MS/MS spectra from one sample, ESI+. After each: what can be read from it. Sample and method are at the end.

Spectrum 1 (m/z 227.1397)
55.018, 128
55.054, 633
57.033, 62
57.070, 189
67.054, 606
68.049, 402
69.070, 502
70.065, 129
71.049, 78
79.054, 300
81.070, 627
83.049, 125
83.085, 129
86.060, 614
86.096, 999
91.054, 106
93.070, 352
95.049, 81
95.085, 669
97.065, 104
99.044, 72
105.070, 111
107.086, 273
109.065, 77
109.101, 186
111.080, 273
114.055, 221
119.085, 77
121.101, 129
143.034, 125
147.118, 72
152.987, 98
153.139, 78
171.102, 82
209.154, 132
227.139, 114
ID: Ion C11H19N2O3+, likely [M+H]+ of C11H18N2O3; structure open. Class: Carboxylic acids and derivatives. Estimated probability 0.94. Observed at 1.2 min.
Candidates for C11H18N2O3 [M+H]+, with the chance of each: CC(C)CC1NC(=O)C2C(O)CCN2C1=O, p=0.14; something else, p=0.86
Annotated peaks: m/z 227.139 C11H19N2O3+ precursor; m/z 171.102 C9H15O3+ loss of C2H4N2; m/z 153.139 C9H17N2+ loss of C2H2O3; m/z 121.101 C9H13+; m/z 119.085 C9H11+; m/z 114.055 C5H8NO2+; m/z 111.080 C7H11O+; m/z 109.101 C8H13+; m/z 109.065 C7H9O+; m/z 107.086 C8H11+; m/z 105.070 C8H9+; m/z 99.044 C5H7O2+; m/z 97.065 C6H9O+; m/z 95.085 C7H11+; m/z 95.049 C6H7O+; m/z 93.070 C7H9+; m/z 91.054 C7H7+; m/z 86.096 C5H12N+; m/z 86.060 C4H8NO+; m/z 83.085 C6H11+; m/z 83.049 C5H7O+; m/z 81.070 C6H9+; m/z 79.054 C6H7+; m/z 71.049 C4H7O+; m/z 70.065 C4H8N+; m/z 69.070 C5H9+; m/z 68.049 C4H6N+; m/z 67.054 C5H7+; m/z 57.070 C4H9+; m/z 57.033 C3H5O+; m/z 55.054 C4H7+; m/z 55.018 C3H3O+

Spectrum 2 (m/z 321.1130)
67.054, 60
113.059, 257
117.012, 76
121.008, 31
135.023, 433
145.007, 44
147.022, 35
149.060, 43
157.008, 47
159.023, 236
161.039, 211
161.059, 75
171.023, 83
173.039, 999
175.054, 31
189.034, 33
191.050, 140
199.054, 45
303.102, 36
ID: Precursor ion composition C20H17O4+; no structure assigned. Observed at 1.4 min.
Annotated peaks: m/z 161.059 C10H9O2+; m/z 149.060 C9H9O2+; m/z 113.059 C6H9O2+; m/z 67.054 C5H7+

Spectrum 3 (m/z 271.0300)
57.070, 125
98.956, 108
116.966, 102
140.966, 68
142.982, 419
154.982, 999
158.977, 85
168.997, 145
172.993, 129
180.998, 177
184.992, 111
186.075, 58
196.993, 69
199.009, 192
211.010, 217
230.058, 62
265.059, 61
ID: Formula only (level 4): C7H10O11, [M+H]+. Observed at 1.2 min.
Annotated peaks: m/z 199.009 C4H7O9+ loss of C3H4O2; m/z 196.993 C4H5O9+ loss of C3H6O2; m/z 184.992 C3H5O9+ loss of C4H6O2; m/z 180.998 C4H5O8+ loss of C3H6O3; m/z 172.993 C2H5O9+ loss of C5H6O2; m/z 168.997 C3H5O8+; m/z 158.977 CH3O9+; m/z 154.982 C2H3O8+; m/z 142.982 CH3O8+; m/z 140.966 CHO8+

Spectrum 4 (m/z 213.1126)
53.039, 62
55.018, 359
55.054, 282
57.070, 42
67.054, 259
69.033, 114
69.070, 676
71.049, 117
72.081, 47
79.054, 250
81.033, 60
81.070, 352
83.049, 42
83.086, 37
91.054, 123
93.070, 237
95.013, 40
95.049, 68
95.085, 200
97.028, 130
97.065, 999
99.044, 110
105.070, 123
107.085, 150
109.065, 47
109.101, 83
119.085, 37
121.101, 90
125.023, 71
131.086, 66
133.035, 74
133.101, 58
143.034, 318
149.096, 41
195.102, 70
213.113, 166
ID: Ion formula C11H17O4+; adduct and structure open. Estimated probability 1.00. Observed at 0.9 min.
Annotated peaks: m/z 213.113 C11H17O4+ precursor; m/z 195.102 C11H15O3+ loss of H2O; m/z 149.096 C10H13O+ loss of CH2O2 + H2O; m/z 143.034 C6H7O4+ loss of C5H10; m/z 133.101 C10H13+ loss of CH4O4; m/z 131.086 C10H11+ loss of CH6O4; m/z 125.023 C6H5O3+ loss of C5H12O; m/z 121.101 C9H13+ loss of C2H4O4; m/z 109.101 C8H13+; m/z 109.065 C7H9O+; m/z 107.085 C8H11+; m/z 105.070 C8H9+; m/z 99.044 C5H7O2+; m/z 97.065 C6H9O+; m/z 97.028 C5H5O2+; m/z 95.085 C7H11+; m/z 95.049 C6H7O+; m/z 93.070 C7H9+; m/z 91.054 C7H7+; m/z 83.049 C5H7O+; m/z 81.070 C6H9+; m/z 81.033 C5H5O+; m/z 79.054 C6H7+; m/z 71.049 C4H7O+; m/z 69.070 C5H9+; m/z 69.033 C4H5O+; m/z 67.054 C5H7+; m/z 57.070 C4H9+; m/z 55.054 C4H7+; m/z 55.018 C3H3O+; m/z 53.039 C4H5+

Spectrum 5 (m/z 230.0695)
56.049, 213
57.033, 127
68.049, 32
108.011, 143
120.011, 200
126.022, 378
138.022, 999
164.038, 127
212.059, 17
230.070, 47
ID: C6H15NO6S, seen as [M+H]+. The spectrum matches TES, O=S(=O)(O)CCNC(CO)(CO)CO (MSI level 2). Observed at 0.8 min.
Annotated peaks: m/z 230.070 C6H16NO6S+ precursor; m/z 212.059 C6H14NO5S+ loss of H2O; m/z 164.038 C5H10NO3S+ loss of CH6O3; m/z 138.022 C3H8NO3S+ loss of C3H8O3; m/z 126.022 C2H8NO3S+; m/z 120.011 C3H6NO2S+; m/z 108.011 C2H6NO2S+; m/z 57.033 C3H5O+; m/z 56.049 C3H6N+

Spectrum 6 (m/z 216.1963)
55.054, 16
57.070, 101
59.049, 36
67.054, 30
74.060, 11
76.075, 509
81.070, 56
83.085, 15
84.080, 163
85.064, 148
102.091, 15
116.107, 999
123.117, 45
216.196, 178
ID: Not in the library, but it fragments like 4-Hydroxy-1-(2-hydroxyethyl)-2,2,6,6-tetramethylpiperidine (CC1(C)CC(O)CC(C)(C)N1CCO) offset by +14.0157 = +CH2. That gives C12H25NO2 ([M+H]+). Likely change: one more CH2 (methylated form or homolog). The formula is firmer than the structure. Observed at 0.9 min.
Annotated peaks: m/z 216.196 C12H26NO2+ precursor; m/z 123.117 C9H15+ loss of C3H11NO2; m/z 116.107 C6H14NO+; m/z 102.091 C5H12NO+; m/z 85.064 C5H9O+; m/z 84.080 C5H10N+; m/z 83.085 C6H11+; m/z 81.070 C6H9+; m/z 76.075 C3H10NO+; m/z 67.054 C5H7+; m/z 59.049 C3H7O+; m/z 57.070 C4H9+; m/z 55.054 C4H7+

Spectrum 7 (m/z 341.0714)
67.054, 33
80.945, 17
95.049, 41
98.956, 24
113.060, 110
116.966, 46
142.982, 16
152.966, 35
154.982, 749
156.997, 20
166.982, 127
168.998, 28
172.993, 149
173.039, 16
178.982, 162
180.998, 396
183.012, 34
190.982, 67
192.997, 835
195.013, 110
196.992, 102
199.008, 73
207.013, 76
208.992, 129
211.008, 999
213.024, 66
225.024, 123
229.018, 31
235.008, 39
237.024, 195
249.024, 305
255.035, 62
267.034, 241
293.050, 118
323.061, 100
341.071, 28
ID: Level 4: C11H17O12+. Observed at 1.4 min.
Annotated peaks: m/z 341.071 C11H17O12+ precursor; m/z 323.061 C11H15O11+ loss of H2O; m/z 293.050 C10H13O10+ loss of CH4O2; m/z 267.034 C8H11O10+ loss of C3H6O2; m/z 255.035 C7H11O10+ loss of C4H6O2; m/z 249.024 C8H9O9+ loss of C3H8O3; m/z 237.024 C7H9O9+; m/z 225.024 C6H9O9+; m/z 213.024 C5H9O9+; m/z 211.008 C5H7O9+; m/z 208.992 C5H5O9+; m/z 207.013 C6H7O8+; m/z 199.008 C4H7O9+; m/z 196.992 C4H5O9+; m/z 195.013 C5H7O8+; m/z 192.997 C5H5O8+; m/z 190.982 C5H3O8+; m/z 180.998 C4H5O8+; m/z 178.982 C4H3O8+; m/z 172.993 C2H5O9+; m/z 166.982 C3H3O8+; m/z 154.982 C2H3O8+; m/z 113.060 C6H9O2+; m/z 95.049 C6H7O+

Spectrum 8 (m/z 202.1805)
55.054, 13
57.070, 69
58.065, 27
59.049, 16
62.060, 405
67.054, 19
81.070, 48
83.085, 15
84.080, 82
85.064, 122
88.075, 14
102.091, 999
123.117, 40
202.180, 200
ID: [M+H]+, C11H23NO2, N1(CCO)C(C)(C)CC(O)CC1(C)C, 4-Hydroxy-1-(2-hydroxyethyl)-2,2,6,6-tetramethylpiperidine [level 2]. Observed at 0.9 min.
Annotated peaks: m/z 202.180 C11H24NO2+ precursor; m/z 123.117 C9H15+ loss of C2H9NO2; m/z 102.091 C5H12NO+; m/z 88.075 C4H10NO+; m/z 85.064 C5H9O+; m/z 84.080 C5H10N+ tetrahydropyridinium (piperidine type); m/z 83.085 C6H11+; m/z 81.070 C6H9+; m/z 67.054 C5H7+; m/z 62.060 C2H8NO+; m/z 59.049 C3H7O+; m/z 58.065 C3H8N+; m/z 57.070 C4H9+; m/z 55.054 C4H7+

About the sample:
Species: Streptomyces coelicolor
Mass spectrometer: Orbitrap ID-X
Sample: method: Orbitrap ID-X LC-MS/MS; extract: ethyl acetate
Project: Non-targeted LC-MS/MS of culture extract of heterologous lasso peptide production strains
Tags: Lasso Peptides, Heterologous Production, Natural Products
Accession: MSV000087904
